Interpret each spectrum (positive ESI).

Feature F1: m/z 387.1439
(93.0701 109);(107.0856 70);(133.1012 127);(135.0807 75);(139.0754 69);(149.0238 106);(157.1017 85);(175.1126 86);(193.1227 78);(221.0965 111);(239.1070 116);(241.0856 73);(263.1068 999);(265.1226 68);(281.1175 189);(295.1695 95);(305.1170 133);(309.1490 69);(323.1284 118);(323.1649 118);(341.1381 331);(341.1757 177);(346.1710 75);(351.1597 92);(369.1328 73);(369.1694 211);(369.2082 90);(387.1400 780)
Best ion formula, uncertain: C21H23O7+. May be an in-source fragment. It comes off at 7.1 min.
Fragment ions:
  m/z 387.1400 C21H23O7+ precursor
  m/z 369.1328 C21H21O6+ (loss of H2O)
  m/z 341.1381 C20H21O5+ (loss of CH2O2)
  m/z 323.1284 C20H19O4+ (loss of CH2O2 + H2O)
  m/z 309.1490 C20H21O3+ (loss of CH2O4)
  m/z 305.1170 C20H17O3+ (loss of CH6O4)
  m/z 281.1175 C18H17O3+ (loss of C3H6O4)
  m/z 265.1226 C18H17O2+ (loss of C3H6O5)
  m/z 263.1068 C18H15O2+ (loss of C3H8O5)
  m/z 241.0856 C15H13O3+ (loss of C6H10O4)
  m/z 239.1070 C16H15O2+ (loss of C5H8O5)
  m/z 221.0965 C16H13O+ (loss of C5H10O6)
  m/z 193.1227 C12H17O2+ (loss of C9H6O5)
  m/z 175.1126 C12H15O+
  m/z 157.1017 C12H13+
  m/z 149.0238 C8H5O3+
  m/z 139.0754 C8H11O2+
  m/z 135.0807 C9H11O+
  m/z 133.1012 C10H13+
  m/z 107.0856 C8H11+
  m/z 93.0701 C7H9+

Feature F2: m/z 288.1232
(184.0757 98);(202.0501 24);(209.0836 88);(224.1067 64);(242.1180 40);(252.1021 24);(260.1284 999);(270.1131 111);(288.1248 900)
Ion C16H18NO4+, likely [M+H]+ of C16H17NO4; structure open. It comes off at 4.8 min.
Fragment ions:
  m/z 288.1248 C16H18NO4+ precursor
  m/z 270.1131 C16H16NO3+ (loss of H2O)
  m/z 260.1284 C15H18NO3+ (loss of CO)
  m/z 242.1180 C15H16NO2+ (loss of CH2O2)
  m/z 224.1067 C15H14NO+ (loss of CH2O2 + H2O)
  m/z 184.0757 C12H10NO+ (loss of C4H8O3)

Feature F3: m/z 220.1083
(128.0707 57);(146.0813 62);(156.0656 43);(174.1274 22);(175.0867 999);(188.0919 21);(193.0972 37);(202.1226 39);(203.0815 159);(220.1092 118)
Ion C11H14N3O2+, likely [M+H]+ of C11H13N3O2; structure open. It comes off at 2.9 min.
Fragment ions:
  m/z 220.1092 C11H14N3O2+ precursor
  m/z 203.0815 C11H11N2O2+ (loss of NH3)
  m/z 175.0867 C10H11N2O+ (loss of CH3NO)
  m/z 128.0707 C6H10NO2+ (loss of C5H4N2)

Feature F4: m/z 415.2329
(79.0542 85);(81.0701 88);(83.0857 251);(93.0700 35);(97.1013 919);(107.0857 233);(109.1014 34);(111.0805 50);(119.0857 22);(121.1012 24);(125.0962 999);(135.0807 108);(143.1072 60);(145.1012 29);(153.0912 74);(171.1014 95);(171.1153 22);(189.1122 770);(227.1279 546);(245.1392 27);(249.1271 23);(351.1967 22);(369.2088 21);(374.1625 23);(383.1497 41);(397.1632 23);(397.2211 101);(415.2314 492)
The ion is C21H35O8+. It comes off at 8.0 min.
Fragment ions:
  m/z 415.2314 C21H35O8+ precursor
  m/z 397.2211 C21H33O7+ (loss of H2O)
  m/z 227.1279 C12H19O4+ (loss of C9H16O4)
  m/z 189.1122 C9H17O4+
  m/z 171.1014 C9H15O3+
  m/z 153.0912 C9H13O2+
  m/z 143.1072 C8H15O2+
  m/z 135.0807 C9H11O+
  m/z 125.0962 C8H13O+
  m/z 111.0805 C7H11O+
  m/z 107.0857 C8H11+
  m/z 97.1013 C7H13+
  m/z 83.0857 C6H11+
  m/z 81.0701 C6H9+
  m/z 79.0542 C6H7+

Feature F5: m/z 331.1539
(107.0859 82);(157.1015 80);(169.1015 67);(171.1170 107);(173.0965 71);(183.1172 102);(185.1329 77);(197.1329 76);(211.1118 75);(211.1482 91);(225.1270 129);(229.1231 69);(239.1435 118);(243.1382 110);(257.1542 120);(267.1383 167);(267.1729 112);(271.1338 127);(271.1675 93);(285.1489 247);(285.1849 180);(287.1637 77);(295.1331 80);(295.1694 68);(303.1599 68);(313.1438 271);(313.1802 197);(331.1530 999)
The ion is C19H23O5+. It comes off at 7.0 min.
Fragment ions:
  m/z 331.1530 C19H23O5+ precursor
  m/z 313.1438 C19H21O4+ (loss of H2O)
  m/z 303.1599 C18H23O4+ (loss of CO)
  m/z 295.1331 C19H19O3+ (loss of 2 H2O)
  m/z 287.1637 C18H23O3+ (loss of CO2)
  m/z 285.1489 C18H21O3+ (loss of CH2O2)
  m/z 271.1338 C17H19O3+ (loss of C2H4O2)
  m/z 267.1383 C18H19O2+ (loss of CH2O2 + H2O)
  m/z 257.1542 C17H21O2+ (loss of C2H2O3)
  m/z 243.1382 C16H19O2+ (loss of C3H4O3)
  m/z 239.1435 C17H19O+ (loss of C2H4O4)
  m/z 229.1231 C15H17O2+ (loss of C4H6O3)
  m/z 225.1270 C16H17O+ (loss of C3H6O4)
  m/z 211.1482 C16H19+ (loss of C3H4O5)
  m/z 211.1118 C15H15O+ (loss of C4H8O4)
  m/z 197.1329 C15H17+ (loss of C4H6O5)
  m/z 185.1329 C14H17+ (loss of C5H6O5)
  m/z 183.1172 C14H15+ (loss of C5H8O5)
  m/z 173.0965 C12H13O+ (loss of C7H10O4)
  m/z 171.1170 C13H15+ (loss of C6H8O5)
  m/z 169.1015 C13H13+ (loss of C6H10O5)
  m/z 157.1015 C12H13+ (loss of C7H10O5)
  m/z 107.0859 C8H11+

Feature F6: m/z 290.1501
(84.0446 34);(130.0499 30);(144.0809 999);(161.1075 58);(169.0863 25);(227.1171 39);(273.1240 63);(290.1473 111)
The ion is C15H20N3O3+. It comes off at 4.1 min.
Fragment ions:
  m/z 290.1473 C15H20N3O3+ precursor
  m/z 273.1240 C15H17N2O3+ (loss of NH3)
  m/z 161.1075 C10H13N2+ (loss of C5H7NO3)
  m/z 144.0809 C10H10N+ (loss of C5H10N2O3)

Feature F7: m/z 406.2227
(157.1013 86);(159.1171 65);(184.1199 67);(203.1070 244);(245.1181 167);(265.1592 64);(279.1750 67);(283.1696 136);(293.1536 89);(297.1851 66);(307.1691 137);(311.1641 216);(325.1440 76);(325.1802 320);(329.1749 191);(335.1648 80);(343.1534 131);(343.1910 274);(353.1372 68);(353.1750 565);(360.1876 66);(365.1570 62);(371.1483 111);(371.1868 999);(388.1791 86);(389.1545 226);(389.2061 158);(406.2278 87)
Ion C22H32NO6+, likely [M+NH4]+ of C22H28O6; structure open. It comes off at 6.8 min.
Fragment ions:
  m/z 371.1868 C22H27O5+ (loss of H2O + NH3)
  m/z 353.1750 C22H25O4+ (loss of 2 H2O + NH3)
  m/z 343.1910 C21H27O4+ (loss of CH5NO2)
  m/z 343.1534 C20H23O5+ (loss of C2H9NO)
  m/z 335.1648 C22H23O3+ (loss of H9NO3)
  m/z 329.1749 C20H25O4+ (loss of C2H7NO2)
  m/z 325.1802 C21H25O3+ (loss of CH7NO3)
  m/z 325.1440 C20H21O4+ (loss of C2H11NO2)
  m/z 311.1641 C20H23O3+ (loss of C2H9NO3)
  m/z 307.1691 C21H23O2+ (loss of CH9NO4)
  m/z 297.1851 C20H25O2+ (loss of C2H7NO4)
  m/z 293.1536 C20H21O2+ (loss of C2H11NO4)
  m/z 283.1696 C19H23O2+ (loss of C3H9NO4)
  m/z 279.1750 C20H23O+ (loss of C2H9NO5)
  m/z 265.1592 C19H21O+ (loss of C3H11NO5)
  m/z 245.1181 C15H17O3+ (loss of C7H15NO3)
  m/z 203.1070 C13H15O2+
  m/z 159.1171 C12H15+
  m/z 157.1013 C12H13+

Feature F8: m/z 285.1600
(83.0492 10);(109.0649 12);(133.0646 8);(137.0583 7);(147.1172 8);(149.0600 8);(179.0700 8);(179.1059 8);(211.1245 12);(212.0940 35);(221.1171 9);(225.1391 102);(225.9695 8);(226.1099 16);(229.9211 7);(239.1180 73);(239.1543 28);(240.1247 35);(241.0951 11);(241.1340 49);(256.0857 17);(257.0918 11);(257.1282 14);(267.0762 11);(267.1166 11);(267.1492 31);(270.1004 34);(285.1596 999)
Ion C17H21N2O2+, likely [M+H]+ of C17H20N2O2; structure open. It comes off at 4.3 min.
Fragment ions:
  m/z 285.1596 C17H21N2O2+ precursor
  m/z 267.1492 C17H19N2O+ (loss of H2O)
  m/z 257.1282 C15H17N2O2+ (loss of C2H4)
  m/z 241.1340 C15H17N2O+ (loss of C2H4O)
  m/z 239.1543 C16H19N2+ (loss of CH2O2)
  m/z 239.1180 C15H15N2O+ (loss of C2H6O)
  m/z 226.1099 C14H14N2O+•
  m/z 225.1391 C15H17N2+ (loss of C2H4O2)
  m/z 212.0940 C13H12N2O+•
  m/z 179.1059 C11H15O2+ (loss of C6H6N2)
  m/z 149.0600 C9H9O2+ (loss of C8H12N2)
  m/z 147.1172 C11H15+ (loss of C6H6N2O2)
  m/z 133.0646 C9H9O+ (loss of C8H12N2O)
  m/z 109.0649 C7H9O+ (loss of C10H12N2O)
  m/z 83.0492 C5H7O+

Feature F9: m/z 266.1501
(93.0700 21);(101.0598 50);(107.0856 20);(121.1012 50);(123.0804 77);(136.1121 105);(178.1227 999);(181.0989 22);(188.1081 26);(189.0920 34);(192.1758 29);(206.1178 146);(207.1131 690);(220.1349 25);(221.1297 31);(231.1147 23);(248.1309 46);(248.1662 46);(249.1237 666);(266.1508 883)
Best ion formula, uncertain: C13H20N3O3+. It comes off at 4.5 min.
Fragment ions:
  m/z 266.1508 C13H20N3O3+ precursor
  m/z 249.1237 C13H17N2O3+ (loss of NH3)
  m/z 207.1131 C11H15N2O2+ (loss of C2H5NO)
  m/z 206.1178 C12H16NO2+ (loss of CH4N2O)
  m/z 178.1227 C11H16NO+ (loss of C2H4N2O2)
  m/z 136.1121 C9H14N+ (loss of C4H6N2O3)
  m/z 123.0804 C8H11O+ (loss of C5H9N3O2)
  m/z 121.1012 C9H13+ (loss of C4H7N3O3)
  m/z 101.0598 C5H9O2+ (loss of C8H11N3O)

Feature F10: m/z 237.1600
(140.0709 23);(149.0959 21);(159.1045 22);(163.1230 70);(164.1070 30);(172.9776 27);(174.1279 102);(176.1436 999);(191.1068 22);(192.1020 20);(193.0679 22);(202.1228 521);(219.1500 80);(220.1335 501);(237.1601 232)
The ion is C13H21N2O2+. It comes off at 4.3 min.
Fragment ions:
  m/z 237.1601 C13H21N2O2+ precursor
  m/z 220.1335 C13H18NO2+ (loss of NH3)
  m/z 219.1500 C13H19N2O+ (loss of H2O)
  m/z 202.1228 C13H16NO+ (loss of H2O + NH3)
  m/z 176.1436 C12H18N+ (loss of CH3NO2)
  m/z 174.1279 C12H16N+ (loss of CH5NO2)
  m/z 163.1230 C10H15N2+ (loss of C3H6O2)

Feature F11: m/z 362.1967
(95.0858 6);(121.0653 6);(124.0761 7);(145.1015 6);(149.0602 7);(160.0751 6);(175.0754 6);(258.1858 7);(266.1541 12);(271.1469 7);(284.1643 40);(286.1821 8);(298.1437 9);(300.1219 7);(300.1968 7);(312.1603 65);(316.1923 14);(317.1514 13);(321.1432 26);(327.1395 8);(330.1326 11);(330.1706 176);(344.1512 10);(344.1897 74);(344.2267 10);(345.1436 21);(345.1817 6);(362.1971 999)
The ion is C20H28NO5+. It comes off at 3.5 min.
Fragment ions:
  m/z 362.1971 C20H28NO5+ precursor
  m/z 330.1706 C19H24NO4+ (loss of CH4O)
  m/z 312.1603 C19H22NO3+ (loss of CH6O2)
  m/z 300.1968 C19H26NO2+ (loss of CH2O3)
  m/z 298.1437 C18H20NO3+ (loss of C2H8O2)
  m/z 284.1643 C18H22NO2+ (loss of C2H6O3)
  m/z 266.1541 C18H20NO+ (loss of C2H8O4)

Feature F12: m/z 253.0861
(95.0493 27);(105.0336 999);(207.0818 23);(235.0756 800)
The ion is C16H13O3+. It comes off at 9.1 min.
Fragment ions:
  m/z 235.0756 C16H11O2+ (loss of H2O)
  m/z 105.0336 C7H5O+ (loss of C9H8O2)

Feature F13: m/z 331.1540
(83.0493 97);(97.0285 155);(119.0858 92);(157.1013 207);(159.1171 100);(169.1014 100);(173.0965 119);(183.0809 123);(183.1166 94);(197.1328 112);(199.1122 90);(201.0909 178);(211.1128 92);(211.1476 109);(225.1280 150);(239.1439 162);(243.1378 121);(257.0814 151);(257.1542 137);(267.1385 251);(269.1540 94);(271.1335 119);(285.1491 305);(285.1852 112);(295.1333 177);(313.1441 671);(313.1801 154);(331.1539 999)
The ion is C19H23O5+. It comes off at 6.4 min.
Fragment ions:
  m/z 331.1539 C19H23O5+ precursor
  m/z 313.1441 C19H21O4+ (loss of H2O)
  m/z 295.1333 C19H19O3+ (loss of 2 H2O)
  m/z 285.1491 C18H21O3+ (loss of CH2O2)
  m/z 271.1335 C17H19O3+ (loss of C2H4O2)
  m/z 269.1540 C18H21O2+ (loss of CH2O3)
  m/z 267.1385 C18H19O2+ (loss of CH2O2 + H2O)
  m/z 257.1542 C17H21O2+ (loss of C2H2O3)
  m/z 257.0814 C15H13O4+ (loss of C4H10O)
  m/z 243.1378 C16H19O2+ (loss of C3H4O3)
  m/z 239.1439 C17H19O+ (loss of C2H4O4)
  m/z 225.1280 C16H17O+ (loss of C3H6O4)
  m/z 211.1476 C16H19+ (loss of C3H4O5)
  m/z 211.1128 C15H15O+ (loss of C4H8O4)
  m/z 201.0909 C13H13O2+ (loss of C6H10O3)
  m/z 199.1122 C14H15O+ (loss of C5H8O4)
  m/z 197.1328 C15H17+ (loss of C4H6O5)
  m/z 183.1166 C14H15+ (loss of C5H8O5)
  m/z 183.0809 C13H11O+ (loss of C6H12O4)
  m/z 173.0965 C12H13O+ (loss of C7H10O4)
  m/z 169.1014 C13H13+ (loss of C6H10O5)
  m/z 159.1171 C12H15+ (loss of C7H8O5)
  m/z 157.1013 C12H13+ (loss of C7H10O5)
  m/z 119.0858 C9H11+
  m/z 97.0285 C5H5O2+
  m/z 83.0493 C5H7O+

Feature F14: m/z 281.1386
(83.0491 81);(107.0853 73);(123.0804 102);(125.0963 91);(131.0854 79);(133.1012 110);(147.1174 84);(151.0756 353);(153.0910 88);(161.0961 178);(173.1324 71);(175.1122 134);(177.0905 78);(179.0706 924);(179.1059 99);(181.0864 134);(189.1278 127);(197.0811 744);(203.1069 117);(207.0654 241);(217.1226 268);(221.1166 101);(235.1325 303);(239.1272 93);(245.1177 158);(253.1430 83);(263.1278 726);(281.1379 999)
Level 3: related to the [M+H]+ ion of Terrecyclic Acid, C=C1C(=O)CC2C3CCC(C(=O)O)C12CC3(C)C, with +O2 (+31.9898 Da). That gives C15H20O5 ([M+H]+). The link is tentative. It comes off at 5.7 min.
Fragment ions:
  m/z 281.1379 C15H21O5+ precursor
  m/z 263.1278 C15H19O4+ (loss of H2O)
  m/z 253.1430 C14H21O4+ (loss of CO)
  m/z 245.1177 C15H17O3+ (loss of 2 H2O)
  m/z 239.1272 C13H19O4+ (loss of C2H2O)
  m/z 235.1325 C14H19O3+ (loss of CH2O2)
  m/z 221.1166 C13H17O3+ (loss of C2H4O2)
  m/z 217.1226 C14H17O2+ (loss of CH2O2 + H2O)
  m/z 207.0654 C11H11O4+ (loss of C4H10O)
  m/z 203.1069 C13H15O2+ (loss of C2H6O3)
  m/z 197.0811 C10H13O4+ (loss of C5H8O)
  m/z 189.1278 C13H17O+ (loss of C2H4O4)
  m/z 179.1059 C11H15O2+ (loss of C4H6O3)
  m/z 179.0706 C10H11O3+ (loss of C5H10O2)
  m/z 177.0905 C11H13O2+ (loss of C4H8O3)
  m/z 175.1122 C12H15O+ (loss of C3H6O4)
  m/z 161.0961 C11H13O+ (loss of C4H8O4)
  m/z 153.0910 C9H13O2+ (loss of C6H8O3)
  m/z 151.0756 C9H11O2+ (loss of C6H10O3)
  m/z 147.1174 C11H15+ (loss of C4H6O5)
  m/z 133.1012 C10H13+ (loss of C5H8O5)
  m/z 131.0854 C10H11+ (loss of C5H10O5)
  m/z 123.0804 C8H11O+ (loss of C7H10O4)
  m/z 107.0853 C8H11+ (loss of C7H10O5)

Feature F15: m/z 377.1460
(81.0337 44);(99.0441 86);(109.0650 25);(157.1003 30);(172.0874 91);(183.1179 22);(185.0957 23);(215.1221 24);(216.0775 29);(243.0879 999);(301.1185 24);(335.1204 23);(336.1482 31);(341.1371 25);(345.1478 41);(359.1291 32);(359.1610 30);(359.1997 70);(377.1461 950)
C17H20N4O6, [M+H]+: Riboflavin or an isomer (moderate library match). Cc1cc2nc3c(O)nc(=O)nc-3n(CC(O)C(O)C(O)CO)c2cc1C. Belongs to Pteridines and derivatives. It comes off at 3.8 min.
Fragment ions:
  m/z 377.1461 C17H21N4O6+ precursor
  m/z 243.0879 C12H11N4O2+ (loss of C5H10O4)
  m/z 216.0775 C11H10N3O2+ (loss of C6H11NO4)
  m/z 172.0874 C10H10N3+
  m/z 99.0441 C5H7O2+
  m/z 81.0337 C5H5O+

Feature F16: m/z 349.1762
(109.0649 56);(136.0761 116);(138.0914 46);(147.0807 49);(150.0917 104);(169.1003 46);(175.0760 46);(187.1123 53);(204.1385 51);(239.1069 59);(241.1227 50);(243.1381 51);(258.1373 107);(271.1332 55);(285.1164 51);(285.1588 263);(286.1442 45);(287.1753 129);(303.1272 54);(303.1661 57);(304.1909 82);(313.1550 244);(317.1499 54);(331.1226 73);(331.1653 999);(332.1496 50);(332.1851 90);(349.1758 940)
Ion C18H25N2O5+, likely [M+H]+ of C18H24N2O5; structure open. It comes off at 4.4 min.
Fragment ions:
  m/z 349.1758 C18H25N2O5+ precursor
  m/z 332.1496 C18H22NO5+ (loss of NH3)
  m/z 331.1653 C18H23N2O4+ (loss of H2O)
  m/z 317.1499 C17H21N2O4+ (loss of CH4O)
  m/z 313.1550 C18H21N2O3+ (loss of 2 H2O)
  m/z 287.1753 C17H23N2O2+ (loss of CH2O3)
  m/z 286.1442 C17H20NO3+ (loss of CH5NO2)
  m/z 271.1332 C17H19O3+ (loss of CH6N2O2)
  m/z 258.1373 C15H18N2O2+•
  m/z 243.1381 C16H19O2+ (loss of C2H6N2O3)
  m/z 241.1227 C16H17O2+ (loss of C2H8N2O3)
  m/z 239.1069 C16H15O2+ (loss of C2H10N2O3)
  m/z 204.1385 C13H18NO+ (loss of C5H7NO4)
  m/z 187.1123 C13H15O+ (loss of C5H10N2O4)
  m/z 175.0760 C11H11O2+ (loss of C7H14N2O3)
  m/z 150.0917 C9H12NO+ (loss of C9H13NO4)
  m/z 147.0807 C10H11O+
  m/z 138.0914 C8H12NO+
  m/z 136.0761 C8H10NO+
  m/z 109.0649 C7H9O+

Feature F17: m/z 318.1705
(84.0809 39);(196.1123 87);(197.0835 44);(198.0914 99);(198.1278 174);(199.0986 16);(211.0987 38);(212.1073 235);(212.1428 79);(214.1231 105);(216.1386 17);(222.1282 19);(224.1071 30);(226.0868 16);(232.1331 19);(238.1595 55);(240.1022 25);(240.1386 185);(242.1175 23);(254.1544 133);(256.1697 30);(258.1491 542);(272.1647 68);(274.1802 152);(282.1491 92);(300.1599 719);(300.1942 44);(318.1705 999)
The ion is C18H24NO4+. It comes off at 4.1 min.
Fragment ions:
  m/z 318.1705 C18H24NO4+ precursor
  m/z 300.1599 C18H22NO3+ (loss of H2O)
  m/z 282.1491 C18H20NO2+ (loss of 2 H2O)
  m/z 274.1802 C17H24NO2+ (loss of CO2)
  m/z 272.1647 C17H22NO2+ (loss of CH2O2)
  m/z 258.1491 C16H20NO2+ (loss of C2H4O2)
  m/z 256.1697 C17H22NO+ (loss of CH2O3)
  m/z 254.1544 C17H20NO+ (loss of CH2O2 + H2O)
  m/z 240.1386 C16H18NO+ (loss of C2H6O3)
  m/z 238.1595 C17H20N+ (loss of CH4O4)
  m/z 224.1071 C15H14NO+ (loss of C3H10O3)
  m/z 214.1231 C14H16NO+ (loss of C4H8O3)
  m/z 212.1428 C15H18N+ (loss of C3H6O4)
  m/z 212.1073 C14H14NO+ (loss of C4H10O3)
  m/z 198.1278 C14H16N+ (loss of C4H8O4)
  m/z 198.0914 C13H12NO+ (loss of C5H12O3)
  m/z 196.1123 C14H14N+ (loss of C4H10O4)
  m/z 84.0809 C5H10N+

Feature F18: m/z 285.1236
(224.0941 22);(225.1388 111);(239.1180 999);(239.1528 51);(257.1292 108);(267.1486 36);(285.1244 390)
Ion C16H17N2O3+, likely [M+H]+ of C16H16N2O3; structure open. It comes off at 4.2 min.
Fragment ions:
  m/z 285.1244 C16H17N2O3+ precursor
  m/z 257.1292 C15H17N2O2+ (loss of CO)
  m/z 239.1180 C15H15N2O+ (loss of CH2O2)

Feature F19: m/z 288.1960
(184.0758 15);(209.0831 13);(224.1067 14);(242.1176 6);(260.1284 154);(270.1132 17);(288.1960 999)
No annotation. It comes off at 4.8 min.

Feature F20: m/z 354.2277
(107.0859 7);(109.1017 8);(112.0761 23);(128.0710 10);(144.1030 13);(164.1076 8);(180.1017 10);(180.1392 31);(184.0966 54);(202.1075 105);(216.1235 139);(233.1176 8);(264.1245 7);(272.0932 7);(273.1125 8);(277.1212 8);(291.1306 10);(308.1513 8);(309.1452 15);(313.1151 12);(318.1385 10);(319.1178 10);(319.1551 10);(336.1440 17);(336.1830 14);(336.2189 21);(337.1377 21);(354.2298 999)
The ion is C19H32NO5+. It comes off at 3.6 min.
Fragment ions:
  m/z 354.2298 C19H32NO5+ precursor
  m/z 216.1235 C10H18NO4+ (loss of C9H14O)
  m/z 202.1075 C9H16NO4+ (loss of C10H16O)
  m/z 184.0966 C9H14NO3+ (loss of C10H18O2)
  m/z 180.1392 C11H18NO+ (loss of C8H14O4)
  m/z 180.1017 C10H14NO2+ (loss of C9H18O3)
  m/z 164.1076 C10H14NO+ (loss of C9H18O4)
  m/z 144.1030 C7H14NO2+
  m/z 128.0710 C6H10NO2+
  m/z 112.0761 C6H10NO+
  m/z 109.1017 C8H13+
  m/z 107.0859 C8H11+

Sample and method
Source given for the study: environmental samples
Acquired on: Q Exactive
Extract: solid phase extraction (PPL), methanol
Material: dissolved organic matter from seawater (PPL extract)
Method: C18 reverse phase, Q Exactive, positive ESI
Project: Lab ETNP 2017 and 2018
MassIVE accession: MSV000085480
